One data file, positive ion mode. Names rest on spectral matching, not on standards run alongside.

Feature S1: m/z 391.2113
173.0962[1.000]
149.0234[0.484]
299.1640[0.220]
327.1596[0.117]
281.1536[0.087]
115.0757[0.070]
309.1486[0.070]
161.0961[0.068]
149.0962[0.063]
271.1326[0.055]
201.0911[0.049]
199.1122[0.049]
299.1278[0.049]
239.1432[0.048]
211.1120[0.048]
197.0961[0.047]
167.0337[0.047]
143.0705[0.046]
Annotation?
The ion is C22H31O6+. Confidence 0.99. It comes off at 8.9 min.
Annotated peaks: 115.0757 C6H11O2+; 143.0705 C7H11O3+; 149.0234 C8H5O3+; 149.0962 C10H13O+; 161.0961 C11H13O+; 167.0337 C8H7O4+; 197.0961 C14H13O+; 199.1122 C14H15O+; 201.0911 C13H13O2+; 211.1120 C15H15O+; 239.1432 C17H19O+; 271.1326 C17H19O3+; 281.1536 C19H21O2+; 299.1640 C19H23O3+ (loss of C3H8O3); 309.1486 C20H21O3+ (loss of C2H10O3); 327.1596 C20H23O4+ (loss of C2H8O2)

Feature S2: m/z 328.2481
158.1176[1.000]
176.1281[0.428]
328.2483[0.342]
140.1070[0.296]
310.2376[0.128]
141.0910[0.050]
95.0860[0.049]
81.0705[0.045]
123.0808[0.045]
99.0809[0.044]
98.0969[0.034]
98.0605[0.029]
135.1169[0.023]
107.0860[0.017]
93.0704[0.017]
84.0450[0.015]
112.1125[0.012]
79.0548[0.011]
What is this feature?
Level 3: C18H33NO4 | [M+H]+ | C(C(C)C)C1NC(=O)CCCCCCCC(C)OC(=O)CC1O or isomer. It comes off at 8.9 min.
Annotated peaks: 107.0860 C8H11+; 112.1125 C7H14N+; 123.0808 C8H11O+; 135.1169 C10H15+; 140.1070 C8H14NO+; 158.1176 C8H16NO2+; 176.1281 C8H18NO3+; 310.2376 C18H32NO3+ (loss of H2O); 328.2483 C18H34NO4+ precursor

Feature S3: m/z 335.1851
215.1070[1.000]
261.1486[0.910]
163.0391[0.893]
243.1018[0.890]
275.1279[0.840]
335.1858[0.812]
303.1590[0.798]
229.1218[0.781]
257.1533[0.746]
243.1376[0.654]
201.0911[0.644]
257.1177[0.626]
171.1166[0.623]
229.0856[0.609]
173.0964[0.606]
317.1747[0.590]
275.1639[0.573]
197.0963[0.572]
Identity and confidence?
The ion is C19H27O5+. Confidence 1.00. It comes off at 8.9 min.
Annotated peaks: 163.0391 C9H7O3+; 171.1166 C13H15+; 201.0911 C13H13O2+; 215.1070 C14H15O2+; 243.1376 C16H19O2+ (loss of C3H8O3); 257.1177 C16H17O3+ (loss of C3H10O2); 257.1533 C17H21O2+ (loss of C2H6O3); 261.1486 C16H21O3+ (loss of C3H6O2); 275.1279 C16H19O4+ (loss of C3H8O); 275.1639 C17H23O3+ (loss of C2H4O2); 303.1590 C18H23O4+ (loss of CH4O); 317.1747 C19H25O4+ (loss of H2O); 335.1858 C19H27O5+ precursor

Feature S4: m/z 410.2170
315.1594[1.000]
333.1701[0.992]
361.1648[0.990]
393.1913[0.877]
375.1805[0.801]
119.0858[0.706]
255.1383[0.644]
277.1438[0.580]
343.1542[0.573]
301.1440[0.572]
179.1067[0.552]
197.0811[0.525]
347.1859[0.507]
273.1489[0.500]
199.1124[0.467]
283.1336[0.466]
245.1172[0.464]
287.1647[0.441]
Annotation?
Likely formula C21H28O7 ([M+NH4]+, ion C21H32NO7+). Confidence 0.98. It comes off at 9.0 min.
Annotated peaks: 119.0858 C9H11+; 179.1067 C11H15O2+; 197.0811 C10H13O4+; 199.1124 C14H15O+; 245.1172 C15H17O3+; 273.1489 C17H21O3+; 277.1438 C16H21O4+; 283.1336 C18H19O3+; 287.1647 C18H23O3+; 301.1440 C18H21O4+; 315.1594 C19H23O4+ (loss of C2H9NO3); 333.1701 C19H25O5+ (loss of C2H7NO2); 343.1542 C20H23O5+ (loss of CH9NO2); 347.1859 C20H27O5+ (loss of CH5NO2); 361.1648 C20H25O6+ (loss of CH7NO); 375.1805 C21H27O6+ (loss of H2O + NH3); 393.1913 C21H29O7+ (loss of NH3)

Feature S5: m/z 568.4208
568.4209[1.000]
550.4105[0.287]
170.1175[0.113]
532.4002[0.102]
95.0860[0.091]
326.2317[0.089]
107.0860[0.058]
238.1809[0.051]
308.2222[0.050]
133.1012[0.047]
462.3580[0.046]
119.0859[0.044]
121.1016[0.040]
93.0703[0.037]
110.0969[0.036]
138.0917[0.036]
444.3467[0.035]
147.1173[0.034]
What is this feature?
The ion is C32H58NO7+. Confidence 0.99. It comes off at 9.0 min.
Annotated peaks: 93.0703 C7H9+; 95.0860 C7H11+; 107.0860 C8H11+; 110.0969 C7H12N+; 119.0859 C9H11+; 121.1016 C9H13+; 133.1012 C10H13+; 138.0917 C8H12NO+; 147.1173 C11H15+; 170.1175 C9H16NO2+; 238.1809 C14H24NO2+; 308.2222 C18H30NO3+; 462.3580 C28H48NO4+; 532.4002 C32H54NO5+ (loss of 2 H2O); 550.4105 C32H56NO6+ (loss of H2O); 568.4209 C32H58NO7+ precursor

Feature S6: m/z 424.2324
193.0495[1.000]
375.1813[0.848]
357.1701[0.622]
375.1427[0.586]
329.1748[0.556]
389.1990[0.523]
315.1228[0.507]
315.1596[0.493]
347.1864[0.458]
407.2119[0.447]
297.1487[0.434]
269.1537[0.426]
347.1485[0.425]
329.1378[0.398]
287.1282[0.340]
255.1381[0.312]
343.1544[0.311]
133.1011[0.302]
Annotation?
Likely formula C22H30O7 ([M+NH4]+, ion C22H34NO7+). Confidence 0.97. It comes off at 9.0 min.
Annotated peaks: 133.1011 C10H13+; 193.0495 C10H9O4+; 297.1487 C19H21O3+; 315.1596 C19H23O4+; 329.1378 C19H21O5+ (loss of C3H13NO2); 329.1748 C20H25O4+ (loss of C2H9NO3); 343.1544 C20H23O5+ (loss of C2H11NO2); 347.1485 C19H23O6+ (loss of C3H11NO); 347.1864 C20H27O5+ (loss of C2H7NO2); 357.1701 C21H25O5+ (loss of CH9NO2); 375.1813 C21H27O6+ (loss of CH7NO)

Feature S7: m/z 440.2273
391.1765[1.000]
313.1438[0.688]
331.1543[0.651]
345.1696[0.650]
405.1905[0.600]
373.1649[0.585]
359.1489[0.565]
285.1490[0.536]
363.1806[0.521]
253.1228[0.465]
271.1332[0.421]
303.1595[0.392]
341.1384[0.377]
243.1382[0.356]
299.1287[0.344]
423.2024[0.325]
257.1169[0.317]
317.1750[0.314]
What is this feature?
Likely formula C22H30O8 ([M+NH4]+, ion C22H34NO8+). Confidence 0.98. It comes off at 9.1 min.
Annotated peaks: 243.1382 C16H19O2+; 303.1595 C18H23O4+; 313.1438 C19H21O4+; 317.1750 C19H25O4+; 331.1543 C19H23O5+; 341.1384 C20H21O5+ (loss of C2H13NO3); 345.1696 C20H25O5+ (loss of C2H9NO3); 359.1489 C20H23O6+ (loss of C2H11NO2); 363.1806 C20H27O6+ (loss of C2H7NO2); 373.1649 C21H25O6+ (loss of CH9NO2); 391.1765 C21H27O7+ (loss of CH7NO); 405.1905 C22H29O7+ (loss of H2O + NH3); 423.2024 C22H31O8+ (loss of NH3)

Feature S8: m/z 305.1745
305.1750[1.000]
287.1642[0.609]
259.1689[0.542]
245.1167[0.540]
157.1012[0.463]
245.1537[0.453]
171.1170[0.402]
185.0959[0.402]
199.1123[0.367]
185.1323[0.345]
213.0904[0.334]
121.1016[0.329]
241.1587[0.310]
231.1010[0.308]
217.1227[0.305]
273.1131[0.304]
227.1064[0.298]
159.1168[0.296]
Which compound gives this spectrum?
The ion is C18H25O4+. Confidence 1.00. It comes off at 9.1 min.
Annotated peaks: 121.1016 C9H13+; 157.1012 C12H13+; 159.1168 C12H15+; 171.1170 C13H15+; 185.0959 C13H13O+; 185.1323 C14H17+; 199.1123 C14H15O+; 217.1227 C14H17O2+ (loss of C4H8O2); 227.1064 C15H15O2+ (loss of C3H10O2); 241.1587 C17H21O+ (loss of CH2O2 + H2O); 245.1537 C16H21O2+ (loss of C2H4O2); 259.1689 C17H23O2+ (loss of CH2O2); 287.1642 C18H23O3+ (loss of H2O); 305.1750 C18H25O4+ precursor

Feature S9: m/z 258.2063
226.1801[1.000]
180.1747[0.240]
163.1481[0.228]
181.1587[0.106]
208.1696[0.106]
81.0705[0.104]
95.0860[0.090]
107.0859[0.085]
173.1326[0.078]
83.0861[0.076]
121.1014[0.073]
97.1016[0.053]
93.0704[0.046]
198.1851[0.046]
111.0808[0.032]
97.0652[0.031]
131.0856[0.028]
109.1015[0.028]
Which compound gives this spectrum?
Likely formula C14H27NO3 ([M+H]+, ion C14H28NO3+). Class: Fatty Acyls. Confidence 0.99. It comes off at 9.1 min.
Ranked candidates for C14H27NO3 [M+H]+: 0.09 COC(=O)CCCCCCCCCCCC(N)=O (in silico); 0.03 14-amino-14-oxotetradecanoic acid, NC(=O)CCCCCCCCCCCCC(=O)O (in silico); 0.88 something else
Annotated peaks: 81.0705 C6H9+; 83.0861 C6H11+; 93.0704 C7H9+; 95.0860 C7H11+; 97.1016 C7H13+; 107.0859 C8H11+; 121.1014 C9H13+; 163.1481 C12H19+ (loss of C2H9NO3); 173.1326 C13H17+ (loss of CH11NO3); 180.1747 C12H22N+ (loss of C2H6O3); 181.1587 C12H21O+ (loss of C2H7NO2); 198.1851 C12H24NO+ (loss of C2H4O2); 208.1696 C13H22NO+ (loss of CH6O2); 226.1801 C13H24NO2+ (loss of CH4O)

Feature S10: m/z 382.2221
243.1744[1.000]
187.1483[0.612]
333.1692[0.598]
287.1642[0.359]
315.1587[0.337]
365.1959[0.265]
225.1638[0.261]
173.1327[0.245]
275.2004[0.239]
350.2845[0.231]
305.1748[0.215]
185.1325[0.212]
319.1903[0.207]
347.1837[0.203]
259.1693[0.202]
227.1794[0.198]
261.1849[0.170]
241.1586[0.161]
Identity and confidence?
Likely formula C20H28O6 ([M+NH4]+, ion C20H32NO6+). Confidence 0.99. It comes off at 9.1 min.
Annotated peaks: 173.1327 C13H17+; 185.1325 C14H17+; 187.1483 C14H19+; 225.1638 C17H21+; 227.1794 C17H23+; 241.1586 C17H21O+; 243.1744 C17H23O+; 259.1693 C17H23O2+; 261.1849 C17H25O2+; 275.2004 C18H27O2+; 287.1642 C18H23O3+ (loss of C2H9NO3); 305.1748 C18H25O4+ (loss of C2H7NO2); 315.1587 C19H23O4+ (loss of CH9NO2); 319.1903 C19H27O4+ (loss of CH5NO2); 333.1692 C19H25O5+ (loss of CH7NO); 365.1959 C20H29O6+ (loss of NH3)

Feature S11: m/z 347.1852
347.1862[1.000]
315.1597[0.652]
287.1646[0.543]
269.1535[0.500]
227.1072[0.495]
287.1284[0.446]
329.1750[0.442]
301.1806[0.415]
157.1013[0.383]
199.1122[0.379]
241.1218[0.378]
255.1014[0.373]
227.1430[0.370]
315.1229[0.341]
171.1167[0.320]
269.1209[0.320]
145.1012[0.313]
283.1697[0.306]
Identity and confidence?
The ion is C20H27O5+. Confidence 1.00. It comes off at 9.2 min.
Annotated peaks: 145.1012 C11H13+; 157.1013 C12H13+; 171.1167 C13H15+; 199.1122 C14H15O+; 227.1072 C15H15O2+; 227.1430 C16H19O+; 269.1535 C18H21O2+ (loss of C2H6O3); 283.1697 C19H23O2+ (loss of CH2O2 + H2O); 287.1284 C17H19O4+ (loss of C3H8O); 287.1646 C18H23O3+ (loss of C2H4O2); 301.1806 C19H25O3+ (loss of CH2O2); 315.1597 C19H23O4+ (loss of CH4O); 329.1750 C20H25O4+ (loss of H2O); 347.1862 C20H27O5+ precursor

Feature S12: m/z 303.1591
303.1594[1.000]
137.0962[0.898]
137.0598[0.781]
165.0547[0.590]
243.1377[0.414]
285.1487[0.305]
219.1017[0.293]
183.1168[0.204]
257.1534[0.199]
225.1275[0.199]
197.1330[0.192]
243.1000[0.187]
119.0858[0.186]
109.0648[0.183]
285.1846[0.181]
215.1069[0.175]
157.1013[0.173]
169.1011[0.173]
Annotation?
The ion is C18H23O4+. Confidence 1.00. It comes off at 9.2 min.
Annotated peaks: 109.0648 C7H9O+; 119.0858 C9H11+; 137.0598 C8H9O2+; 137.0962 C9H13O+; 157.1013 C12H13+; 165.0547 C9H9O3+; 169.1011 C13H13+; 183.1168 C14H15+; 197.1330 C15H17+; 215.1069 C14H15O2+ (loss of C4H8O2); 219.1017 C13H15O3+ (loss of C5H8O); 225.1275 C16H17O+ (loss of C2H6O3); 243.1377 C16H19O2+ (loss of C2H4O2); 257.1534 C17H21O2+ (loss of CH2O2); 285.1487 C18H21O3+ (loss of H2O); 303.1594 C18H23O4+ precursor

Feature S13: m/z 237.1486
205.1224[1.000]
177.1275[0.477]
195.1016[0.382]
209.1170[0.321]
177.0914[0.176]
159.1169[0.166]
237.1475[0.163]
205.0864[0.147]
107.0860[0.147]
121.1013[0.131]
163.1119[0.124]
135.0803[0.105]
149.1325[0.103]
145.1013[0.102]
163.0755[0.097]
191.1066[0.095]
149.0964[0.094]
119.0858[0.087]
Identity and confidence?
The ion is C14H21O3+. Confidence 1.00. It comes off at 9.2 min.
Annotated peaks: 107.0860 C8H11+; 119.0858 C9H11+; 121.1013 C9H13+; 135.0803 C9H11O+; 145.1013 C11H13+ (loss of C3H8O3); 149.0964 C10H13O+ (loss of C4H8O2); 149.1325 C11H17+ (loss of C3H4O3); 159.1169 C12H15+ (loss of C2H6O3); 163.0755 C10H11O2+ (loss of C4H10O); 163.1119 C11H15O+ (loss of C3H6O2); 177.0914 C11H13O2+ (loss of C3H8O); 177.1275 C12H17O+ (loss of C2H4O2); 191.1066 C12H15O2+ (loss of C2H6O); 195.1016 C11H15O3+ (loss of C3H6); 205.1224 C13H17O2+ (loss of CH4O); 209.1170 C12H17O3+ (loss of C2H4); 237.1475 C14H21O3+ precursor

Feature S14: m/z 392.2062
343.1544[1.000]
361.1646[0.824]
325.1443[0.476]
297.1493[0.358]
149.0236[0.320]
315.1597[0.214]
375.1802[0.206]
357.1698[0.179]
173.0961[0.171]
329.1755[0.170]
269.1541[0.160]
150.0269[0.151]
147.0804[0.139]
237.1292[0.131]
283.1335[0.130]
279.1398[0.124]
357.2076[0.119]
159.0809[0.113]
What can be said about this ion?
Likely formula C21H26O6 ([M+NH4]+, ion C21H30NO6+). Confidence 0.97. It comes off at 9.2 min.
Annotated peaks: 147.0804 C10H11O+; 149.0236 C8H5O3+; 159.0809 C11H11O+; 269.1541 C18H21O2+; 279.1398 C19H19O2+; 283.1335 C18H19O3+; 297.1493 C19H21O3+ (loss of C2H9NO3); 315.1597 C19H23O4+ (loss of C2H7NO2); 325.1443 C20H21O4+ (loss of CH9NO2); 329.1755 C20H25O4+ (loss of CH5NO2); 343.1544 C20H23O5+ (loss of CH7NO); 357.1698 C21H25O5+ (loss of H2O + NH3); 361.1646 C20H25O6+ (loss of CH5N); 375.1802 C21H27O6+ (loss of NH3)

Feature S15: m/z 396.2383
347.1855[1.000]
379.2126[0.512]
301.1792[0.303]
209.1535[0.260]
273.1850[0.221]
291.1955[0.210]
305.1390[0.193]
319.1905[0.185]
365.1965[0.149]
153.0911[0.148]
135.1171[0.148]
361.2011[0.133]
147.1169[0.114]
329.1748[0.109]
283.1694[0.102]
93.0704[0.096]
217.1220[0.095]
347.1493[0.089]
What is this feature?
Likely formula C21H30O6 ([M+NH4]+, ion C21H34NO6+). Confidence 1.00. It comes off at 9.3 min.
Annotated peaks: 93.0704 C7H9+; 135.1171 C10H15+; 147.1169 C11H15+; 153.0911 C9H13O2+; 209.1535 C13H21O2+; 217.1220 C14H17O2+; 273.1850 C18H25O2+; 283.1694 C19H23O2+; 291.1955 C18H27O3+; 319.1905 C19H27O4+ (loss of C2H7NO2); 329.1748 C20H25O4+ (loss of CH9NO2); 347.1855 C20H27O5+ (loss of CH7NO); 361.2011 C21H29O5+ (loss of H2O + NH3); 365.1965 C20H29O6+ (loss of CH5N); 379.2126 C21H31O6+ (loss of NH3)

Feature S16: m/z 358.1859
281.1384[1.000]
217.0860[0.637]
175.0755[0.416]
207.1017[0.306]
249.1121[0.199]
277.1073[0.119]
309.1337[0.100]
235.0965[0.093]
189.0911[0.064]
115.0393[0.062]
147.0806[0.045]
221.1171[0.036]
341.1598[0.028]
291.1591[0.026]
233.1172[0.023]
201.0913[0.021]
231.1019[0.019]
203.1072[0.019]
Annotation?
Likely formula C17H24O7 ([M+NH4]+, ion C17H28NO7+). Confidence 0.99. It comes off at 9.4 min.
Annotated peaks: 115.0393 C5H7O3+; 147.0806 C10H11O+; 175.0755 C11H11O2+; 189.0911 C12H13O2+; 207.1017 C12H15O3+; 249.1121 C14H17O4+; 277.1073 C15H17O5+ (loss of C2H11NO2); 281.1384 C15H21O5+ (loss of C2H7NO2); 309.1337 C16H21O6+ (loss of CH7NO)

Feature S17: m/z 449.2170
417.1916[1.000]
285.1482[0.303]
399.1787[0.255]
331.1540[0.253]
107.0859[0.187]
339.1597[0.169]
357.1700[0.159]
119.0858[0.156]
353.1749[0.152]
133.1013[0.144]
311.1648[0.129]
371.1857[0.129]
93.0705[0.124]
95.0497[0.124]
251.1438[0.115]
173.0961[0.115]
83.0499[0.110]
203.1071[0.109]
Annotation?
Likely formula C24H32O8 ([M+H]+, ion C24H33O8+). Confidence 0.91. It comes off at 9.4 min.
Annotated peaks: 83.0499 C5H7O+; 93.0705 C7H9+; 95.0497 C6H7O+; 107.0859 C8H11+; 119.0858 C9H11+; 133.1013 C10H13+; 203.1071 C13H15O2+; 251.1438 C18H19O+; 285.1482 C18H21O3+; 311.1648 C20H23O3+; 331.1540 C19H23O5+; 339.1597 C21H23O4+; 353.1749 C22H25O4+ (loss of C2H8O4); 357.1700 C21H25O5+ (loss of C3H8O3); 371.1857 C22H27O5+ (loss of C2H6O3); 417.1916 C23H29O7+ (loss of CH4O)

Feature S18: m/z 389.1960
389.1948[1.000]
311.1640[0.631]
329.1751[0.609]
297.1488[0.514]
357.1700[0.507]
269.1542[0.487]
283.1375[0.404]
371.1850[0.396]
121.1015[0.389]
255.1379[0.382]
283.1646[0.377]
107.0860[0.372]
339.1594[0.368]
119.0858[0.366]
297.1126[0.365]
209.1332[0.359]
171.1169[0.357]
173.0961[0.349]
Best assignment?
The ion is C22H29O6+. Confidence 1.00. It comes off at 9.4 min.
Annotated peaks: 107.0860 C8H11+; 119.0858 C9H11+; 121.1015 C9H13+; 171.1169 C13H15+; 209.1332 C16H17+; 255.1379 C17H19O2+; 269.1542 C18H21O2+; 297.1488 C19H21O3+ (loss of C3H8O3); 311.1640 C20H23O3+ (loss of C2H6O3); 329.1751 C20H25O4+ (loss of C2H4O2); 339.1594 C21H23O4+ (loss of CH6O2); 357.1700 C21H25O5+ (loss of CH4O); 371.1850 C22H27O5+ (loss of H2O); 389.1948 C22H29O6+ precursor

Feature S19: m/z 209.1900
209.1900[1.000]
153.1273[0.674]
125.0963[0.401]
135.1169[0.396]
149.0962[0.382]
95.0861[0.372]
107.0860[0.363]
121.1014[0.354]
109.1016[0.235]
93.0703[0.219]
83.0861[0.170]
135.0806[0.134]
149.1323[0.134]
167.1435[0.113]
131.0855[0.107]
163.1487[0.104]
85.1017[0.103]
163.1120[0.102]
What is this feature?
The ion is C14H25O+. Confidence 1.00. It comes off at 9.5 min.
Annotated peaks: 83.0861 C6H11+; 85.1017 C6H13+; 93.0703 C7H9+; 95.0861 C7H11+; 107.0860 C8H11+; 109.1016 C8H13+; 121.1014 C9H13+ (loss of C5H12O); 125.0963 C8H13O+ (loss of C6H12); 135.1169 C10H15+ (loss of C4H10O); 149.1323 C11H17+ (loss of C3H8O); 153.1273 C10H17O+ (loss of C4H8); 163.1487 C12H19+ (loss of C2H6O); 167.1435 C11H19O+ (loss of C3H6); 209.1900 C14H25O+ precursor

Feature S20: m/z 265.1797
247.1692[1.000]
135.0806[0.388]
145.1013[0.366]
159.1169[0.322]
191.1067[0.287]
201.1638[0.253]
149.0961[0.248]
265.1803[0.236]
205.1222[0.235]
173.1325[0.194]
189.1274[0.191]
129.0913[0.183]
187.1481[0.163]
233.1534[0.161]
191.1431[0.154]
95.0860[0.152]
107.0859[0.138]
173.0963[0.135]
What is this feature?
The ion is C16H25O3+. Confidence 1.00. It comes off at 9.5 min.
Annotated peaks: 95.0860 C7H11+; 107.0859 C8H11+; 129.0913 C7H13O2+; 135.0806 C9H11O+; 145.1013 C11H13+; 149.0961 C10H13O+; 159.1169 C12H15+; 173.1325 C13H17+ (loss of C3H8O3); 187.1481 C14H19+ (loss of C2H6O3); 189.1274 C13H17O+ (loss of C3H8O2); 191.1067 C12H15O2+ (loss of C4H10O); 191.1431 C13H19O+ (loss of C3H6O2); 201.1638 C15H21+ (loss of CH2O2 + H2O); 205.1222 C13H17O2+ (loss of C3H8O); 233.1534 C15H21O2+ (loss of CH4O); 247.1692 C16H23O2+ (loss of H2O); 265.1803 C16H25O3+ precursor

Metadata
Source given for the study: environmental samples
MS platform: Q Exactive
Preparation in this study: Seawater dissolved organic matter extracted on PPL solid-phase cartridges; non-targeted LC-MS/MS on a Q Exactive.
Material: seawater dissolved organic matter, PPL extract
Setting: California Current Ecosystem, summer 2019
Extract: PPL solid-phase extraction
Title: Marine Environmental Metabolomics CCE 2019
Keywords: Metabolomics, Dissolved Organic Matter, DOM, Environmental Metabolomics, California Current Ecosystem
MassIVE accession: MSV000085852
